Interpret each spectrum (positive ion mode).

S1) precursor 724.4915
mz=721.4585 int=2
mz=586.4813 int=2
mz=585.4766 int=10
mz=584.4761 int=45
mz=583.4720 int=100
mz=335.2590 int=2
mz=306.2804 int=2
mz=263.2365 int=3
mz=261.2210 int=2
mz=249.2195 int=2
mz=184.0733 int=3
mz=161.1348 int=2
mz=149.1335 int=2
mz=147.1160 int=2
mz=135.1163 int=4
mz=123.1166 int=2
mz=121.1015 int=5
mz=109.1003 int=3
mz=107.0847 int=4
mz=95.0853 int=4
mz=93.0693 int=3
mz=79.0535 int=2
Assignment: Lipid: PE 35:5 (C40H70NO8P, [M+H]+). Only the total of carbons and double bonds is known. It comes off at 9.9 min.
Assigned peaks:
  m/z 583.4720 C38H63O4+
  m/z 135.1163 C10H15+
  m/z 121.1015 C9H13+
  m/z 107.0847 C8H11+

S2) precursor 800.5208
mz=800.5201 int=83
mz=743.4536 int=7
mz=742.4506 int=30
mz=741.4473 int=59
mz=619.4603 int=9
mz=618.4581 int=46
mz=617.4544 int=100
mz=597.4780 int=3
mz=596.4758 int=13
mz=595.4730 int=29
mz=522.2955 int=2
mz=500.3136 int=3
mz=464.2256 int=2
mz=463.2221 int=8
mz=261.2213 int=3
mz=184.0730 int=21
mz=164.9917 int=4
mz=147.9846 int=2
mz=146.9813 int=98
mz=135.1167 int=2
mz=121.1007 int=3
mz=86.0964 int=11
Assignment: Composition C44H76NNaO8P+; not identified further. Class: Glycerophospholipids. Confidence 0.97. It comes off at 9.9 min.
Assigned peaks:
  m/z 800.5201 precursor
  m/z 742.4506 C41H68NaO8P+•
  m/z 741.4473 C41H67NaO8P+ (loss of C3H9N)
  m/z 146.9813 C2H5NaO4P+
  m/z 86.0964 C5H12N+

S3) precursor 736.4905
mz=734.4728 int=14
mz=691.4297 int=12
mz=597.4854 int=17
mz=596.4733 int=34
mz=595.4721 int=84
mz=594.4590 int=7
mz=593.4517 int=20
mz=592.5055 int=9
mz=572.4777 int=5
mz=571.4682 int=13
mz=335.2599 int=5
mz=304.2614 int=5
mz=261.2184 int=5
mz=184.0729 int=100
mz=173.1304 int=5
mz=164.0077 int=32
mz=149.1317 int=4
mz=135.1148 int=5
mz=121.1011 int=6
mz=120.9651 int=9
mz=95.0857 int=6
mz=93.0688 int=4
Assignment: Composition C41H71NO8P+; not identified further. Class: Glycerophospholipids. Confidence 1.00. It comes off at 10.1 min.
Assigned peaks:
  m/z 691.4297 C39H64O8P+ (loss of C2H7N)
  m/z 597.4854 C39H65O4+
  m/z 595.4721 C39H63O4+
  m/z 593.4517 C32H66O7P+
  m/z 592.5055 C40H66NO2+
  m/z 572.4777 C33H67NO4P+
  m/z 571.4682 C37H63O4+
  m/z 304.2614 C20H34NO+
  m/z 121.1011 C9H13+
  m/z 95.0857 C7H11+

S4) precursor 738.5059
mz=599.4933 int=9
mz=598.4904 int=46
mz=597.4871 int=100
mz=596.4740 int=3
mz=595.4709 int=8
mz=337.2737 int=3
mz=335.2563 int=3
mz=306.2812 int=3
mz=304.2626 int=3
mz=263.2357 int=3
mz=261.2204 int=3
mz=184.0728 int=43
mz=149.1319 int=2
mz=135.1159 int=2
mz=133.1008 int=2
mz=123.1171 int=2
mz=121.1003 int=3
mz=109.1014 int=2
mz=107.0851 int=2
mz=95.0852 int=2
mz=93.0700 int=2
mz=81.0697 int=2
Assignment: Composition C41H73NO8P+; not identified further. Confidence 1.00. It comes off at 10.1 min.
Assigned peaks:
  m/z 597.4871 C39H65O4+

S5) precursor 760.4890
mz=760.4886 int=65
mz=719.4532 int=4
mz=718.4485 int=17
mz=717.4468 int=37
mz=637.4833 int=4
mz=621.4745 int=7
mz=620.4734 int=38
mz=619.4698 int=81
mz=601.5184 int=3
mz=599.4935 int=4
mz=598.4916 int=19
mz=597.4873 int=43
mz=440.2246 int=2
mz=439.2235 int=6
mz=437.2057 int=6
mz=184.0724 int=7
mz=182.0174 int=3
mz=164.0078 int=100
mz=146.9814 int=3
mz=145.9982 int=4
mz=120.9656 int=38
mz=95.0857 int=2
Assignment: Composition C41H72NNaO8P+; not identified further. Confidence 0.98. It comes off at 10.1 min.
Assigned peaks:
  m/z 760.4886 precursor
  m/z 717.4468 C39H67NaO8P+ (loss of C2H5N)
  m/z 597.4873 C39H65O4+
  m/z 439.2235 C23H36O6P+
  m/z 164.0078 C2H8NNaO4P+
  m/z 145.9982 C2H6NNaO3P+

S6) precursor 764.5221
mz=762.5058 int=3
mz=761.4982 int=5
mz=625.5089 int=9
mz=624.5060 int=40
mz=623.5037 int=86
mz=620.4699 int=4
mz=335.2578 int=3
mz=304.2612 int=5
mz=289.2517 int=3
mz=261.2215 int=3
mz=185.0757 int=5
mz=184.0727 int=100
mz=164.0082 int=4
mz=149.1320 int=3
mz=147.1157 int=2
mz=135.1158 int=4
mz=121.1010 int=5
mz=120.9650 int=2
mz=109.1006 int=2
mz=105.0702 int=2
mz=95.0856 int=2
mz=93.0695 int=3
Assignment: Composition C43H75NO8P+; not identified further. Confidence 0.99. It comes off at 10.4 min.
Assigned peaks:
  m/z 623.5037 C41H67O4+
  m/z 121.1010 C9H13+

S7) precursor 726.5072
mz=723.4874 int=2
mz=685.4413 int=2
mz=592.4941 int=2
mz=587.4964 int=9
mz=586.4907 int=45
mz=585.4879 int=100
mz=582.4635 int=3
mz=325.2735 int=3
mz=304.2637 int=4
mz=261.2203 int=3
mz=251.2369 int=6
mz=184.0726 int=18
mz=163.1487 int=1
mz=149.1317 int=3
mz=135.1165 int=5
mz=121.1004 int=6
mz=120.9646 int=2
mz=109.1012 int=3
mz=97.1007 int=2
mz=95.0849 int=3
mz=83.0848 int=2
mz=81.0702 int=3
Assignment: Composition C40H73NO8P+; not identified further. Class: Glycerophospholipids. Confidence 1.00. It comes off at 10.4 min.
Assigned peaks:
  m/z 585.4879 C38H65O4+
  m/z 304.2637 C20H34NO+
  m/z 251.2369 C17H31O+
  m/z 135.1165 C10H15+
  m/z 121.1004 C9H13+

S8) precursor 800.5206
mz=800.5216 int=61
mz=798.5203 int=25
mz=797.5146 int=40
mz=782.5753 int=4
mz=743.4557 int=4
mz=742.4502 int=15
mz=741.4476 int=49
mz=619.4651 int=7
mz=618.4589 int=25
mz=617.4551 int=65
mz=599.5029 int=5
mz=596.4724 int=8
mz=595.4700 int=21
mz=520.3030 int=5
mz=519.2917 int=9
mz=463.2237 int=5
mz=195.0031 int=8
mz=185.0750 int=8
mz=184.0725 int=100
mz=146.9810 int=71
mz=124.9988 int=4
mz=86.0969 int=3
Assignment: Composition C44H76NNaO8P+; not identified further. Class: Glycerophospholipids. Confidence 0.98. It comes off at 10.5 min.
Assigned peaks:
  m/z 800.5216 precursor
  m/z 741.4476 C41H67NaO8P+ (loss of C3H9N)
  m/z 599.5029 C39H67O4+
  m/z 463.2237 C25H36O6P+
  m/z 195.0031 C3H9NaO6P+
  m/z 146.9810 C2H5NaO4P+

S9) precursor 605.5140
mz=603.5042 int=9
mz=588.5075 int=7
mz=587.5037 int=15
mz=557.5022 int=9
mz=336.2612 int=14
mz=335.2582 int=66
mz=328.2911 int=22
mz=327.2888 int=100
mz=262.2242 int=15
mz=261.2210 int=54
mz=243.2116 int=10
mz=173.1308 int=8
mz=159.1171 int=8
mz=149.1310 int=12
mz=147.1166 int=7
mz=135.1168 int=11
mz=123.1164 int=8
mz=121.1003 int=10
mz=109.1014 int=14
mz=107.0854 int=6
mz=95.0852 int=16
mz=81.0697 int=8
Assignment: Likely formula C38H68O5 ([M+H]+, ion C38H69O5+). Class: Glycerolipids. Confidence 0.99. It comes off at 10.5 min.
Assigned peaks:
  m/z 587.5037 C38H67O4+ (loss of H2O)
  m/z 335.2582 C21H35O3+
  m/z 327.2888 C20H39O3+
  m/z 261.2210 C18H29O+
  m/z 159.1171 C12H15+
  m/z 147.1166 C11H15+
  m/z 135.1168 C10H15+
  m/z 123.1164 C9H15+
  m/z 121.1003 C9H13+
  m/z 109.1014 C8H13+
  m/z 107.0854 C8H11+
  m/z 95.0852 C7H11+
  m/z 81.0697 C6H9+

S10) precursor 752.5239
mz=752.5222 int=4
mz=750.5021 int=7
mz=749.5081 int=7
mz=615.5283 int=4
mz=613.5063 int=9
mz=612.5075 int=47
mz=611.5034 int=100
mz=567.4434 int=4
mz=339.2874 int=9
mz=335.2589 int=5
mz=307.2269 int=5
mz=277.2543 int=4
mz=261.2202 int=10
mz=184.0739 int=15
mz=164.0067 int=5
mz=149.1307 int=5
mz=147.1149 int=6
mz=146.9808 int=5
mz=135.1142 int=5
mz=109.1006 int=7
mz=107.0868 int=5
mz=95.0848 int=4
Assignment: Composition C42H75NO8P+; not identified further. Class: Glycerophospholipids. Confidence 0.99. It comes off at 10.5 min.
Assigned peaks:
  m/z 752.5222 precursor
  m/z 611.5034 C40H67O4+
  m/z 339.2874 C21H39O3+
  m/z 307.2269 C19H31O3+
  m/z 261.2202 C18H29O+
  m/z 109.1006 C8H13+
  m/z 95.0848 C7H11+

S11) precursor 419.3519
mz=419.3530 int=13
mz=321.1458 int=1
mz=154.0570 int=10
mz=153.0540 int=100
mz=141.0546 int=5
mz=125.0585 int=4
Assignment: Likely formula C27H46O3 ([M+H]+, ion C27H47O3+). Confidence 0.91. It comes off at 10.5 min.
Assigned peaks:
  m/z 419.3530 precursor
  m/z 153.0540 C8H9O3+
  m/z 141.0546 C7H9O3+
  m/z 125.0585 C7H9O2+
Possible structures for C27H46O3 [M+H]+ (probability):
  CCCCCCCCCCCCCCCCCCCCC1=CC(=O)C=C(OC)C1=O (in silico): 0.08
  COc1c(O)cc(O)cc1CCC(C)CCCC(C)CCCC(C)CCC=C(C)C: 0.04
  something else: 0.88

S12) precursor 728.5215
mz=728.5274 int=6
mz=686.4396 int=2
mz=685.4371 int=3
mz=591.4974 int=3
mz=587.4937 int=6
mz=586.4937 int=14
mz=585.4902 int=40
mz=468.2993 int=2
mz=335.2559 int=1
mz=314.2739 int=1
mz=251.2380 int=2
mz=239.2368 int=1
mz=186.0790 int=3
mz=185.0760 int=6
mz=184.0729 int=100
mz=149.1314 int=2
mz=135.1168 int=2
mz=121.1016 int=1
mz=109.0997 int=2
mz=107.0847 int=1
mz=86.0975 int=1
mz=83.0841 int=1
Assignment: Lipid: PC 32:3 (C40H74NO8P, [M+H]+). Sum composition; the individual chains are not resolved. It comes off at 10.6 min.

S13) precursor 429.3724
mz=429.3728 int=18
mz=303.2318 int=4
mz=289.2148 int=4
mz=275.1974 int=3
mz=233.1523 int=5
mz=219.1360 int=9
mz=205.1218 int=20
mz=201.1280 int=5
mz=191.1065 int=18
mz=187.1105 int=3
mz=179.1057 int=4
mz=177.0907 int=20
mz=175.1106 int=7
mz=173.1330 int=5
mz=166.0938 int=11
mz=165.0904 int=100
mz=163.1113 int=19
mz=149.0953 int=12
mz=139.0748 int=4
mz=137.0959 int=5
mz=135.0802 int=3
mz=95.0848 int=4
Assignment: Composition C29H49O2+; not identified further. Confidence 0.98. It comes off at 10.6 min.
Assigned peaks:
  m/z 429.3728 precursor
  m/z 303.2318 C20H31O2+
  m/z 233.1523 C15H21O2+
  m/z 205.1218 C13H17O2+
  m/z 191.1065 C12H15O2+
  m/z 179.1057 C11H15O2+
  m/z 177.0907 C11H13O2+
  m/z 175.1106 C12H15O+
  m/z 173.1330 C13H17+
  m/z 165.0904 C10H13O2+
  m/z 163.1113 C11H15O+
  m/z 149.0953 C10H13O+
  m/z 137.0959 C9H13O+
Possible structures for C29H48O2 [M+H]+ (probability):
  Cc1c(C)c2c(c(C)c1O)CCC(C)(C=CCC(C)CCCC(C)CCCC(C)C)O2: 0.26
  something else: 0.74

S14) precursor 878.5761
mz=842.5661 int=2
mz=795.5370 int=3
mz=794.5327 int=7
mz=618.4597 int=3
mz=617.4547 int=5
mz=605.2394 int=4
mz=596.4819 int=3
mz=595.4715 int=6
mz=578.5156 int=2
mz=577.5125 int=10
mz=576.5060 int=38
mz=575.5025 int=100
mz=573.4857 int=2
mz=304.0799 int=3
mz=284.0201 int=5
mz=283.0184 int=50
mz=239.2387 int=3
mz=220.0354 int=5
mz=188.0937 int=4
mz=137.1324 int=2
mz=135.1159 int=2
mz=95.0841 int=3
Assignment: Likely formula C45H84NO13P ([M+H]+, ion C45H85NO13P+). Class: Glycerophospholipids. Confidence 0.95. It comes off at 10.7 min.
Assigned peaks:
  m/z 794.5327 C44H77NO9P+ (loss of CH8O4)
  m/z 617.4547 C34H66O7P+
  m/z 575.5025 C37H67O4+
  m/z 220.0354 C7H11NO5P+
Possible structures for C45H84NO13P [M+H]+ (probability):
  CCCCCC=CCC=CCCCCCCCC(=O)OC(COC(=O)CCCCCCCCCCCCCCC)COP(=O)(O)OCCNCC1(O)OCC(O)C(O)C1O: 0.30
  something else: 0.70

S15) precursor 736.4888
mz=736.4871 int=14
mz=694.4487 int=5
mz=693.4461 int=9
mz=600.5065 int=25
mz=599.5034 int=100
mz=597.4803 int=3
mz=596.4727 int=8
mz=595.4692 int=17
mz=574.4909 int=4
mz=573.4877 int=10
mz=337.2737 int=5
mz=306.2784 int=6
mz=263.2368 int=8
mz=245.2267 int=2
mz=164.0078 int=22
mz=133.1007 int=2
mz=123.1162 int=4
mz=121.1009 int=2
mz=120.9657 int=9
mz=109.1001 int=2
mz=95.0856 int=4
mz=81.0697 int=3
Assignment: Likely formula C39H72NO8P ([M+Na]+, ion C39H72NNaO8P+). Confidence 0.97. It comes off at 10.9 min.
Assigned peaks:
  m/z 736.4871 precursor
  m/z 693.4461 C37H67NaO8P+ (loss of C2H5N)
  m/z 573.4877 C37H65O4+
  m/z 337.2737 C21H37O3+
  m/z 306.2784 C20H36NO+
  m/z 263.2368 C18H31O+
  m/z 164.0078 C2H8NNaO4P+

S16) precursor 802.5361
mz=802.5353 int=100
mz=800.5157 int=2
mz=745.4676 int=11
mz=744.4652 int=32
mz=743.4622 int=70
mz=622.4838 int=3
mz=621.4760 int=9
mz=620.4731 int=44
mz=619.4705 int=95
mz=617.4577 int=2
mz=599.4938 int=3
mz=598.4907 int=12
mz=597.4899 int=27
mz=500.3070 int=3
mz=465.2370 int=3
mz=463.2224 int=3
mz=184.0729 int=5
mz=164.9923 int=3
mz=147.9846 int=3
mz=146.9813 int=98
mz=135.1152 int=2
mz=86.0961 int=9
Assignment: Composition C44H78NNaO8P+; not identified further. Class: Glycerophospholipids. Confidence 0.98. It comes off at 11.5 min.
Assigned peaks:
  m/z 802.5353 precursor
  m/z 743.4622 C41H69NaO8P+ (loss of C3H9N)
  m/z 146.9813 C2H5NaO4P+
  m/z 86.0961 C5H12N+

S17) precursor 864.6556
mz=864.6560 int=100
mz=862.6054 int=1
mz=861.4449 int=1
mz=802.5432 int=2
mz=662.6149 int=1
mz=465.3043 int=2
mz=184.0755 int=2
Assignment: Unassigned. It comes off at 11.5 min.

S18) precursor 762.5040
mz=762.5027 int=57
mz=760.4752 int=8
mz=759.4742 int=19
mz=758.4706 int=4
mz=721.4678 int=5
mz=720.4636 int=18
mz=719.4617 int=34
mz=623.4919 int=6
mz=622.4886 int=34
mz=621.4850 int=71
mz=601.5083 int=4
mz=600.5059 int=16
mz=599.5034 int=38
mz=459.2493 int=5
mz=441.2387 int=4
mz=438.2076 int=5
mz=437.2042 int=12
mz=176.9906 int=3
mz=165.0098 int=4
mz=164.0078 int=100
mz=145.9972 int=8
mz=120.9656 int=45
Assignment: Likely formula C41H74NO8P ([M+Na]+, ion C41H74NNaO8P+). Class: Glycerophospholipids. Confidence 0.92. It comes off at 11.5 min.
Assigned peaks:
  m/z 762.5027 precursor
  m/z 719.4617 C39H69NaO8P+ (loss of C2H5N)
  m/z 599.5034 C39H67O4+
  m/z 459.2493 C23H40O7P+
  m/z 441.2387 C23H38O6P+
  m/z 437.2042 C21H35NaO6P+
  m/z 164.0078 C2H8NNaO4P+
  m/z 145.9972 C2H6NNaO3P+

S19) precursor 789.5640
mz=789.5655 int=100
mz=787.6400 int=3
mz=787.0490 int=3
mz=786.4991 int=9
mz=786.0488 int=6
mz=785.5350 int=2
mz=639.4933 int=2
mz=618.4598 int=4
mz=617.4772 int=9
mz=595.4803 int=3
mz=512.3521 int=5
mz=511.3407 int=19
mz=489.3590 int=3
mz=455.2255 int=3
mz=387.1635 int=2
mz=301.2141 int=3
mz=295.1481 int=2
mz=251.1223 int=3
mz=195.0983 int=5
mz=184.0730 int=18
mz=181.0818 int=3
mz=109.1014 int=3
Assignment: Unknown. It comes off at 11.7 min.

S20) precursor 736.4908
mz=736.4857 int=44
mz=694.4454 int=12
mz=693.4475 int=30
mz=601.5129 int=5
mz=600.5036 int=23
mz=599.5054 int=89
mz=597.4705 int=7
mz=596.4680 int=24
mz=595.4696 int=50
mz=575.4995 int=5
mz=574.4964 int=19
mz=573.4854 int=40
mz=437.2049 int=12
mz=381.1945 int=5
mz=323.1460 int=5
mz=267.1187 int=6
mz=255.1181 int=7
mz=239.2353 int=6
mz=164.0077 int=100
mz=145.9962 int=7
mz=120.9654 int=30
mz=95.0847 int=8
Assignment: Likely formula C39H72NO8P ([M+Na]+, ion C39H72NNaO8P+). Confidence 0.98. It comes off at 12.1 min.
Assigned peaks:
  m/z 736.4857 precursor
  m/z 693.4475 C37H67NaO8P+ (loss of C2H5N)
  m/z 601.5129 C37H70NaO4+
  m/z 437.2049 C21H35NaO6P+
  m/z 267.1187 C12H20NaO5+
  m/z 239.2353 C16H31O+
  m/z 164.0077 C2H8NNaO4P+
  m/z 95.0847 C7H11+

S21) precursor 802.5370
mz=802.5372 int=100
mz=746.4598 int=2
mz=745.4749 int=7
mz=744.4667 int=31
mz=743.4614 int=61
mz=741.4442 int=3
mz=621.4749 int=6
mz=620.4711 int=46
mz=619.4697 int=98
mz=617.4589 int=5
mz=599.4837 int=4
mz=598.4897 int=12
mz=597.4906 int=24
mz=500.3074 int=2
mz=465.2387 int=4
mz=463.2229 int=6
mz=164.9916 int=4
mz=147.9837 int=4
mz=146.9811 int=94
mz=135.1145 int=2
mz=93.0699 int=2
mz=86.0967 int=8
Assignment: Likely formula C44H78NO8P ([M+Na]+, ion C44H78NNaO8P+). Class: Glycerophospholipids. Confidence 0.91. It comes off at 12.6 min.
Assigned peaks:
  m/z 802.5372 precursor
  m/z 745.4749 C41H71NaO8P+ (loss of C3H7N)
  m/z 744.4667 C41H70NaO8P+•
  m/z 743.4614 C41H69NaO8P+ (loss of C3H9N)
  m/z 598.4897 C33H70NNaO4P+
  m/z 146.9811 C2H5NaO4P+
  m/z 86.0967 C5H12N+

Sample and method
Source given for the study: food metagenome
Acquired on: maXis
Preparation in this study: Ethanol extraction; C18 reversed-phase UPLC with Bruker maXis Impact QTOF mass spectrometry.
Material: food
Extract: ethanol
Method: C18 RP-UPLC, Bruker maXis Impact QTOF
Project: ONR - Human Diet - QTOF
Repository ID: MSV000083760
